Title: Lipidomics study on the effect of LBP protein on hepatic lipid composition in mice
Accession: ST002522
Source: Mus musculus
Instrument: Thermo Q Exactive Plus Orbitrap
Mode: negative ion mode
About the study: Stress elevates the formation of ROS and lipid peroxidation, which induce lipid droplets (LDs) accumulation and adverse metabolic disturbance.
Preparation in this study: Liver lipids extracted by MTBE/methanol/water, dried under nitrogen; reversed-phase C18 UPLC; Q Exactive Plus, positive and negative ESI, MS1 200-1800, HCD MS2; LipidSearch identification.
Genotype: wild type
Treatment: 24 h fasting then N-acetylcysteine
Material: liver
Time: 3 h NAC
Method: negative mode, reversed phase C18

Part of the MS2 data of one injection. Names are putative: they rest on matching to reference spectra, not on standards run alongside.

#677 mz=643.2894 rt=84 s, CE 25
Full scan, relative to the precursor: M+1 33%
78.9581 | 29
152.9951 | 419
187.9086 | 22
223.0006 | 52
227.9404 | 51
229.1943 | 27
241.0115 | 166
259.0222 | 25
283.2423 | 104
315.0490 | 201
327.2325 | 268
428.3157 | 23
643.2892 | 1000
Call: lysophosphatidylinositol; LPI 22:6; C31H49O12P; [M-H]-.
Peaks: m/z 643.2892 C31H48O12P- (precursor) | m/z 327.2325 C22H31O2- | m/z 315.0490 C9H16O10P- | m/z 283.2423 C21H31- | m/z 259.0222 C6H12O9P- | m/z 241.0115 C6H10O8P- | m/z 223.0006 C6H8O7P- | m/z 152.9951 C3H6O5P- | m/z 78.9581 O3P-

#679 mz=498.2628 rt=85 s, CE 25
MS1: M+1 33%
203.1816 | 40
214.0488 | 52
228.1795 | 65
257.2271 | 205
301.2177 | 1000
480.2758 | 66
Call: Lipid: LPE 20:5 (C25H42NO7P, [M-H]-).
Peaks: m/z 301.2177 C20H29O2- | m/z 257.2271 C19H29- | m/z 214.0488 C5H13NO6P-

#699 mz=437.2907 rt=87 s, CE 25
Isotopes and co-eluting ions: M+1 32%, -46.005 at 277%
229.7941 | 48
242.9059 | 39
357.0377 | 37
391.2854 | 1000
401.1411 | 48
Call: Ion formula C25H41O6-; adduct and structure open.
Peaks: m/z 391.2854 C24H39O4-

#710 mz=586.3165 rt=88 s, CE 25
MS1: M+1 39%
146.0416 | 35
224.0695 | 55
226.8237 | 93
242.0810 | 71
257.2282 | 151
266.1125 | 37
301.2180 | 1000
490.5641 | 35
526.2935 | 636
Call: LPC 20:5, C28H48NO7P, [M+HCOO]-; lysophosphatidylcholine by its class-specific fragments.
Peaks: m/z 526.2935 C27H45NO7P- | m/z 257.2282 C19H29- | m/z 224.0695 C7H15NO5P-

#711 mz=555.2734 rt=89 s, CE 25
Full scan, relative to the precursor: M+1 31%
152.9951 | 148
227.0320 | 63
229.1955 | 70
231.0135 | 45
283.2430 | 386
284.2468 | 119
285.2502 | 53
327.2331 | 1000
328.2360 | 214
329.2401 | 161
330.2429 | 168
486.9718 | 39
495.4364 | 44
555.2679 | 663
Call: Lipid: LPG 22:6 (C28H45O9P, [M-H]-). The chain is known only by its carbons and double bonds.
Peaks: m/z 555.2679 C28H44O9P- (precursor) | m/z 327.2331 C22H31O2- | m/z 283.2430 C21H31- | m/z 229.1955 C17H25- | m/z 227.0320 C6H12O7P- | m/z 152.9951 C3H6O5P-

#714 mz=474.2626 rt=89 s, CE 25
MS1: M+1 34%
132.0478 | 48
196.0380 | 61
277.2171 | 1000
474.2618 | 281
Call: LPE 18:3, C23H42NO7P, [M-H]-; lysophosphatidylethanolamine by its class-specific fragments.
Peaks: m/z 474.2618 C23H41NO7P- (precursor) | m/z 277.2171 C18H29O2- | m/z 196.0380 C5H11NO5P-

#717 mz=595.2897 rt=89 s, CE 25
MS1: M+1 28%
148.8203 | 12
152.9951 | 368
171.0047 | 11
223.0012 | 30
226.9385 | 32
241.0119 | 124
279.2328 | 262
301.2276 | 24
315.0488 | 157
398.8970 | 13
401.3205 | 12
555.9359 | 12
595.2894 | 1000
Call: [M-H]- of LPI 18:2, C27H49O12P (rule-based lipid annotation).
Peaks: m/z 595.2894 C27H48O12P- (precursor) | m/z 315.0488 C9H16O10P- | m/z 279.2328 C18H31O2- | m/z 241.0119 C6H10O8P- | m/z 223.0012 C6H8O7P- | m/z 152.9951 C3H6O5P-

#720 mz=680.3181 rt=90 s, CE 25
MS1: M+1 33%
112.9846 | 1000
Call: Ion formula C32H52NNaO11P-; adduct and structure open. Another ion of the same compound would help confirm this.
Peaks: m/z 112.9846 C2H2NaO4-

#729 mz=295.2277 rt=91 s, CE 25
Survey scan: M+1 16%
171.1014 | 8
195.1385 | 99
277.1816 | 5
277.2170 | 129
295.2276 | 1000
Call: Ion formula C18H31O3-; adduct and structure open. Likely class: Fatty Acyls. Possibly formed in the source.
Peaks: m/z 295.2276 C18H31O3- (precursor) | m/z 277.2170 C18H29O2- | m/z 195.1385 C12H19O2-

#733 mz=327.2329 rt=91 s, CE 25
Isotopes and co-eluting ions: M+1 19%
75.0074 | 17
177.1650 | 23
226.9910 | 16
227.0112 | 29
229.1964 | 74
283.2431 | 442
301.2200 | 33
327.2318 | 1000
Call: Ion formula C22H31O2-; adduct and structure open. Possibly formed in the source.
Peaks: m/z 327.2318 C22H31O2- (precursor) | m/z 283.2431 C21H31- | m/z 229.1964 C17H25- | m/z 177.1650 C13H21-

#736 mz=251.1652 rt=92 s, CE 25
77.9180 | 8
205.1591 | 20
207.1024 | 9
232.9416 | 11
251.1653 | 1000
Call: Ion formula C15H23O3-; adduct and structure open.
Peaks: m/z 251.1653 C15H23O3- (precursor) | m/z 207.1024 C12H15O3- | m/z 205.1591 C14H21O-

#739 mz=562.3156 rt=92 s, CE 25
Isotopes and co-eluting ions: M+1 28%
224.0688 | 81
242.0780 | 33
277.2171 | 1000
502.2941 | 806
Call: Fragments are those of a lysophosphatidylcholine. Mass fits LPC 18:3, C26H48NO7P, as [M+HCOO]-.
Peaks: m/z 502.2941 C25H45NO7P- | m/z 277.2171 C18H29O2- | m/z 224.0688 C7H15NO5P-

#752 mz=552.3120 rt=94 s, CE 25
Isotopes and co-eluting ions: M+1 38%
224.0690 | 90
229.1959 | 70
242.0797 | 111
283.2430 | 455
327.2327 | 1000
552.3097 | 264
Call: C29H47NO7P-; most likely C29H48NO7P as [M-H]-. No structure assigned. Likely class: Glycerophospholipids.
Peaks: m/z 552.3097 C29H47NO7P- (precursor) | m/z 327.2327 C22H31O2- | m/z 283.2430 C21H31- | m/z 242.0797 C7H17NO6P- | m/z 229.1959 C17H25- | m/z 224.0690 C7H15NO5P-
Ranked candidates for C29H48NO7P [M-H]-: CCC=CCC=CCC=CCC=CCC=CCC=CCCC(=O)OCC(O)COP(=O)(O)OCCN(C)C (in silico) 13% | something else 87%

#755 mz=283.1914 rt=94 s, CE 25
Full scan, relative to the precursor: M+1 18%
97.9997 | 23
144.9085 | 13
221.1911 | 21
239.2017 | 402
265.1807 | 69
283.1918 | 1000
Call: C16H27O4-; most likely C16H28O4 as [M-H]-. No structure assigned.
Peaks: m/z 283.1918 C16H27O4- (precursor) | m/z 265.1807 C16H25O3- | m/z 239.2017 C15H27O2- | m/z 221.1911 C15H25O-

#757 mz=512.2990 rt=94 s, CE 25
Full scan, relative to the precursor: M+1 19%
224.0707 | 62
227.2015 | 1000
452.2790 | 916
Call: LPC 14:0, C22H46NO7P, [M+HCOO]-; lysophosphatidylcholine by its class-specific fragments.
Peaks: m/z 452.2790 C21H43NO7P- | m/z 227.2015 C14H27O2- | m/z 224.0707 C14H10NO2-

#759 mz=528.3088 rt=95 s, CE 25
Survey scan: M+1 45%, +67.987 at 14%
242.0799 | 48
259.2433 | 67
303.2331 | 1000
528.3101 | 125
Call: C27H47NO7P-; most likely C27H48NO7P as [M-H]-. No structure assigned. Likely class: Glycerophospholipids.
Peaks: m/z 528.3101 C27H47NO7P- (precursor) | m/z 303.2331 C20H31O2- | m/z 259.2433 C19H31- | m/z 242.0799 C7H17NO6P-

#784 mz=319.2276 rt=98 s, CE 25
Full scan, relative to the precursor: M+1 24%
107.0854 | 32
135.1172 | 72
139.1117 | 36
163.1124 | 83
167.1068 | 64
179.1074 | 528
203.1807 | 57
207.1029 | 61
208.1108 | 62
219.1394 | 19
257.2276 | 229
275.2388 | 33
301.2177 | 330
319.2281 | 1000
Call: C20H32O3, seen as [M-H]-: FA 20:4;O.
Peaks: m/z 319.2281 C20H31O3- (precursor) | m/z 301.2177 C20H29O2- | m/z 275.2388 C19H31O- | m/z 257.2276 C19H29- | m/z 208.1108 C12H16O3-• | m/z 207.1029 C12H15O3- | m/z 203.1807 C15H23- | m/z 179.1074 C11H15O2- | m/z 163.1124 C11H15O- | m/z 135.1172 C10H15-

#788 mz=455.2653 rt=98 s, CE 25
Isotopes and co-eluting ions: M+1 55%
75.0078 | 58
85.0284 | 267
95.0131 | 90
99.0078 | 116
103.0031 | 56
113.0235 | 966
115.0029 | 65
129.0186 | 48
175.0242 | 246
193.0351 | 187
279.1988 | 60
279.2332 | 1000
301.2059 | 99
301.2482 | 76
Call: Ion formula C24H39O8-; adduct and structure open.
Peaks: m/z 279.2332 C18H31O2- | m/z 193.0351 C6H9O7- | m/z 175.0242 C6H7O6- | m/z 129.0186 C5H5O4- | m/z 115.0029 C4H3O4- | m/z 113.0235 C5H5O3- | m/z 103.0031 C3H3O4- | m/z 99.0078 C4H3O3- | m/z 95.0131 C5H3O2- | m/z 75.0078 C2H3O3-

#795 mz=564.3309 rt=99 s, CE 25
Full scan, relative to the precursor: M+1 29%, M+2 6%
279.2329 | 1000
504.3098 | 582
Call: C27H51NO9P-; most likely C26H50NO7P as [M+HCOO]-. No structure assigned. Likely class: Glycerophospholipids.
Peaks: m/z 504.3098 C25H47NO7P- | m/z 279.2329 C18H31O2-

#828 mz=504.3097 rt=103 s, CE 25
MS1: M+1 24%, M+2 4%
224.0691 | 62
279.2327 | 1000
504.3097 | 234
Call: C25H47NO7P-; most likely C25H48NO7P as [M-H]-. No structure assigned.
Peaks: m/z 504.3097 C25H47NO7P- (precursor) | m/z 279.2327 C18H31O2- | m/z 224.0691 C7H15NO5P-
Ranked candidates for C25H48NO7P [M-H]-: CCCCCC=CCC=CCCCCCCCC(=O)OCC(O)COP(=O)(O)OCCN(C)C (in silico) 13% | CCCCCC=CCC=CCCCCCCCC(=O)OC(CO)COP(=O)(O)OCCN(C)C 13% | something else 74%

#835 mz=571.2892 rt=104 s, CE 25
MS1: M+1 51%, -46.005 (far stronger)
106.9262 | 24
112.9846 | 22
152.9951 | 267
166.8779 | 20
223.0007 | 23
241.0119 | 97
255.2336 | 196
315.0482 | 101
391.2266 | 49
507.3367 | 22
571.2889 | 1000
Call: Lipid: LPI 16:0 (C25H49O12P, [M-H]-).
Peaks: m/z 571.2889 C25H48O12P- (precursor) | m/z 315.0482 C9H16O10P- | m/z 255.2336 C16H31O2- | m/z 241.0119 C6H10O8P- | m/z 223.0007 C6H8O7P- | m/z 152.9951 C3H6O5P-

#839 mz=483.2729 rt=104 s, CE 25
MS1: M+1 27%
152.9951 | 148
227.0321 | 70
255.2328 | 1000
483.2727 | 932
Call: Level 3: LPG 16:0 | C22H45O9P | [M-H]-. Branching and the place of the chain on the backbone are not determined.
Peaks: m/z 483.2727 C22H44O9P- (precursor) | m/z 255.2328 C16H31O2- | m/z 227.0321 C6H12O7P- | m/z 152.9951 C3H6O5P-

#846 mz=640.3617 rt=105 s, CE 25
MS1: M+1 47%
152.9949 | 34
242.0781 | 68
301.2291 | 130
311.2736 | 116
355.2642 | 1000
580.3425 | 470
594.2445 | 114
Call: Level 3: LPC 24:6 | C32H54NO7P | [M+HCOO]-.
Peaks: m/z 355.2642 C24H35O2- | m/z 311.2736 C23H35-

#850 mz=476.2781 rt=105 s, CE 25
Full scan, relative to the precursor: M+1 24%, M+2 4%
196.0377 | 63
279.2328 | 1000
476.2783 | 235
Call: C23H43NO7P-; most likely C23H44NO7P as [M-H]-. No structure assigned.
Peaks: m/z 476.2783 C23H43NO7P- (precursor) | m/z 279.2328 C18H31O2- | m/z 196.0377 C5H11NO5P-

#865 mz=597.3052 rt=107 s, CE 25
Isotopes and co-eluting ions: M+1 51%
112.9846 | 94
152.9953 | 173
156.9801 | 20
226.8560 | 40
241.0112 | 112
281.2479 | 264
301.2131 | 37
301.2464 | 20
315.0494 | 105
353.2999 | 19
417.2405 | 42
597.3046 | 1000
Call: lysophosphatidylinositol; LPI 18:1; C27H51O12P; [M-H]-. Double-bond position and branching are not determined.
Peaks: m/z 597.3046 C27H50O12P- (precursor) | m/z 417.2405 C21H38O6P- | m/z 281.2479 C18H33O2- | m/z 241.0112 C6H10O8P- | m/z 152.9953 C3H6O5P-

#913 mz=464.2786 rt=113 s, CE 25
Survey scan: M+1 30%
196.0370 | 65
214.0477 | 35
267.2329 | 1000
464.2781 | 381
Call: Level 3: LPE 17:1 | C22H44NO7P | [M-H]-.
Peaks: m/z 464.2781 C22H43NO7P- (precursor) | m/z 267.2329 C17H31O2- | m/z 196.0370 C5H11NO5P-

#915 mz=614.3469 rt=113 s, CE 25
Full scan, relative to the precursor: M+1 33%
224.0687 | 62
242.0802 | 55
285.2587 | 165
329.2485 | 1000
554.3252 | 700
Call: lysophosphatidylcholine; LPC 22:5; C30H52NO7P; [M+HCOO]-. The chain is known only by its carbons and double bonds.
Peaks: m/z 554.3252 C29H49NO7P- | m/z 329.2485 C22H33O2- | m/z 285.2587 C21H33- | m/z 242.0802 C7H17NO6P- | m/z 224.0687 C7H15NO5P-

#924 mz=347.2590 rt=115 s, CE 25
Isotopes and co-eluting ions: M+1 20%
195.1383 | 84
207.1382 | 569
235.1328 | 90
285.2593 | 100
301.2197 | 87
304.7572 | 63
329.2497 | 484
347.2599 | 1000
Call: C22H35O3-; most likely C22H36O3 as [M-H]-. No structure assigned.
Peaks: m/z 347.2599 C22H35O3- (precursor) | m/z 285.2593 C21H33- | m/z 235.1328 C14H19O3- | m/z 207.1382 C13H19O2- | m/z 195.1383 C12H19O2-

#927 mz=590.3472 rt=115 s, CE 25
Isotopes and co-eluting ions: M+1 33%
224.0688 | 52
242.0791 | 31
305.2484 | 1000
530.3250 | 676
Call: Fragments are those of a lysophosphatidylcholine. Mass fits LPC 20:3, C28H52NO7P, as [M+HCOO]-.
Peaks: m/z 530.3250 C27H49NO7P- | m/z 305.2484 C20H33O2- | m/z 224.0688 C7H15NO5P-

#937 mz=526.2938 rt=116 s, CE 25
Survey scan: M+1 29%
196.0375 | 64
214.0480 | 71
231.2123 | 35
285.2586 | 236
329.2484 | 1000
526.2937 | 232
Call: LPE 22:5, C27H46NO7P, [M-H]-; lysophosphatidylethanolamine by its class-specific fragments.
Peaks: m/z 526.2937 C27H45NO7P- (precursor) | m/z 329.2484 C22H33O2- | m/z 285.2586 C21H33- | m/z 214.0480 C5H13NO6P- | m/z 196.0375 C5H11NO5P-

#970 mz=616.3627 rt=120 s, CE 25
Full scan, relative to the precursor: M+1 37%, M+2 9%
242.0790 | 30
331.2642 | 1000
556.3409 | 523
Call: Lipid: LPC 22:4 (C30H54NO7P, [M+HCOO]-).
Peaks: m/z 556.3409 C29H51NO7P- | m/z 331.2642 C22H35O2-

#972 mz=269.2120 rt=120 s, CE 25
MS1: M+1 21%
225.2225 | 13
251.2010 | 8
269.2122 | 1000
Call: Ion formula C16H29O3-; adduct and structure open.
Peaks: m/z 269.2122 C16H29O3- (precursor) | m/z 251.2010 C16H27O2- | m/z 225.2225 C15H29O-

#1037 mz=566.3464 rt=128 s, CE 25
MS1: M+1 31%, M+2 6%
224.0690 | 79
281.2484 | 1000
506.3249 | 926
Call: LPC 18:1, C26H52NO7P, [M+HCOO]-; lysophosphatidylcholine by its class-specific fragments.
Peaks: m/z 506.3249 C25H49NO7P- | m/z 281.2484 C18H33O2- | m/z 224.0690 C7H15NO5P-
